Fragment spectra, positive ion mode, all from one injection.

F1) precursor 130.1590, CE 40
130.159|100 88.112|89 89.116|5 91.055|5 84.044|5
Composition C8H20N+; not identified further. Estimated probability 1.00. Observed at 6.3 min.
Assigned peaks: 130.159: C8H20N+ precursor; 88.112: C5H14N+ (loss of C3H6)

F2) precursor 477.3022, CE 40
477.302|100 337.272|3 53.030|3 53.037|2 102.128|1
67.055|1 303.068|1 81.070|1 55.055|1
Likely formula C22H46O9 ([M+Na]+, ion C22H46NaO9+). This ion alone may not settle the call. Estimated probability 0.91. Observed at 6.3 min.
Assigned peaks: 477.302: C22H46NaO9+ precursor; 337.272: C19H38NaO3+; 81.070: C6H9+; 67.055: C5H7+; 55.055: C4H7+

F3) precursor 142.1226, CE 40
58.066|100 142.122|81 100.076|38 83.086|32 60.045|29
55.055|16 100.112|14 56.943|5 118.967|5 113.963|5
Composition C8H16NO+; not identified further. Estimated probability 0.99. Observed at 6.3 min.
Assigned peaks: 142.122: C8H16NO+ precursor; 100.112: C6H14N+ (loss of C2H2O); 100.076: C5H10NO+ (loss of C3H6); 83.086: C6H11+ (loss of C2H5NO); 60.045: C2H6NO+ (loss of C6H10); 58.066: C3H8N+ (loss of C5H8O); 55.055: C4H7+ (loss of C4H9NO)

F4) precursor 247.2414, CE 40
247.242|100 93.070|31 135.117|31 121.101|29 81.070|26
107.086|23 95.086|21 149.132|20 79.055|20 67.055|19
Composition C18H31+; not identified further. Estimated probability 1.00. Observed at 6.3 min.
Assigned peaks: 247.242: C18H31+ precursor; 149.132: C11H17+ (loss of C7H14); 135.117: C10H15+; 121.101: C9H13+; 107.086: C8H11+; 95.086: C7H11+; 93.070: C7H9+; 81.070: C6H9+; 79.055: C6H7+; 67.055: C5H7+

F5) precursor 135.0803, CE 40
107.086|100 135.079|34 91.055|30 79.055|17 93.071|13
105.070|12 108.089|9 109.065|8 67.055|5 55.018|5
Composition C9H11O+; not identified further. Class: Benzene and substituted derivatives. Possibly formed in the source. Estimated probability 1.00. Observed at 6.3 min.
Assigned peaks: 135.079: C9H11O+ precursor; 109.065: C7H9O+ (loss of C2H2); 107.086: C8H11+ (loss of CO); 105.070: C8H9+ (loss of CH2O); 93.071: C7H9+ (loss of C2H2O); 91.055: C7H7+ (loss of C2H4O); 79.055: C6H7+ (loss of C3H4O); 67.055: C5H7+ (loss of C4H4O); 55.018: C3H3O+ (loss of C6H8)

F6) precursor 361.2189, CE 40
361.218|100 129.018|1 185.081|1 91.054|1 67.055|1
Likely formula C16H34O7 ([M+Na]+, ion C16H34NaO7+). This ion alone may not settle the call. Estimated probability 0.92. Observed at 6.3 min.
Assigned peaks: 361.218: C16H34NaO7+ precursor; 185.081: C9H13O4+; 129.018: C5H5O4+; 91.054: C7H7+; 67.055: C5H7+

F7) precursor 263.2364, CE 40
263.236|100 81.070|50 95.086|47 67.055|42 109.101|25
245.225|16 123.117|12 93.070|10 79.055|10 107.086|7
Composition C18H31O+; not identified further. Estimated probability 1.00. Observed at 6.3 min.
Assigned peaks: 263.236: C18H31O+ precursor; 123.117: C9H15+; 109.101: C8H13+; 107.086: C8H11+; 95.086: C7H11+; 93.070: C7H9+; 81.070: C6H9+; 79.055: C6H7+; 67.055: C5H7+

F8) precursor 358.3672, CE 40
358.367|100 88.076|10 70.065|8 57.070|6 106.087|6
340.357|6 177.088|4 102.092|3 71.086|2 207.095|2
Composition C22H48NO2+; not identified further. Estimated probability 1.00. Observed at 6.3 min.
Assigned peaks: 358.367: C22H48NO2+ precursor; 340.357: C22H46NO+ (loss of H2O); 71.086: C5H11+; 57.070: C4H9+

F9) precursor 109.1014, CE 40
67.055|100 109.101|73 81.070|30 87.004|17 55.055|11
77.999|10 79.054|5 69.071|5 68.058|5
Composition C8H13+; not identified further. Estimated probability 1.00. Observed at 6.3 min.
Assigned peaks: 109.101: C8H13+ precursor; 81.070: C6H9+ (loss of C2H4); 79.054: C6H7+ (loss of C2H6); 69.071: C5H9+ (loss of C3H4); 67.055: C5H7+ (loss of C3H6); 55.055: C4H7+ (loss of C4H6)

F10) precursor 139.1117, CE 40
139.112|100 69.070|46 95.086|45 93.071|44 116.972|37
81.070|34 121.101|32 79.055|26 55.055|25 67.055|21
Composition C9H15O+; not identified further. Possibly formed in the source. Estimated probability 1.00. Observed at 6.4 min.
Assigned peaks: 139.112: C9H15O+ precursor; 121.101: C9H13+ (loss of H2O); 95.086: C7H11+ (loss of C2H4O); 93.071: C7H9+ (loss of C2H6O); 81.070: C6H9+ (loss of C3H6O); 79.055: C6H7+ (loss of C3H8O); 69.070: C5H9+ (loss of C4H6O); 67.055: C5H7+ (loss of C4H8O); 55.055: C4H7+ (loss of C5H8O)

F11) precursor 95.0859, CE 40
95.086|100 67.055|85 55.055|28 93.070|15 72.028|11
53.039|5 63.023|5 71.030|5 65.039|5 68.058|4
Composition C7H11+; not identified further. Estimated probability 1.00. Observed at 6.4 min.
Assigned peaks: 95.086: C7H11+ precursor; 67.055: C5H7+ (loss of C2H4); 65.039: C5H5+ (loss of C2H6); 55.055: C4H7+ (loss of C3H4); 53.039: C4H5+ (loss of C3H6)
Candidates for C7H12O [M+H-H2O]+, with the chance of each: 2E,4Z-Heptadien-1-ol, CCC=CC=CCO: 0.13; none of these: 0.87

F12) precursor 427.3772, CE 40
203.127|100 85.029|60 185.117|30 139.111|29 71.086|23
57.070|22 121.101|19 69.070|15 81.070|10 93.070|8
Likely formula C26H50O4 ([M+H]+, ion C26H51O4+). Class: Fatty Acyls. Estimated probability 0.98. Observed at 6.4 min.
Assigned peaks: 203.127: C10H19O4+; 185.117: C10H17O3+; 139.111: C9H15O+; 121.101: C9H13+; 93.070: C7H9+; 85.029: C4H5O2+; 81.070: C6H9+; 71.086: C5H11+; 69.070: C5H9+; 57.070: C4H9+
Candidates for C26H50O4 [M+H]+, with the chance of each: bis (2ethylhexyl) sebacate, CCCCC(CC)COC(=O)CCCCCCCCC(=O)OCC(CC)CCCC: 0.11; Dioctyl sebacate, CCCCCCCCOC(=O)CCCCCCCCC(=O)OCCCCCCCC: 0.08; none of these: 0.81

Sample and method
Species: Homo sapiens
MS platform: Thermo Orbitrap Exploris 120
Method: positive ion mode, C18
Material: whole blood
Sample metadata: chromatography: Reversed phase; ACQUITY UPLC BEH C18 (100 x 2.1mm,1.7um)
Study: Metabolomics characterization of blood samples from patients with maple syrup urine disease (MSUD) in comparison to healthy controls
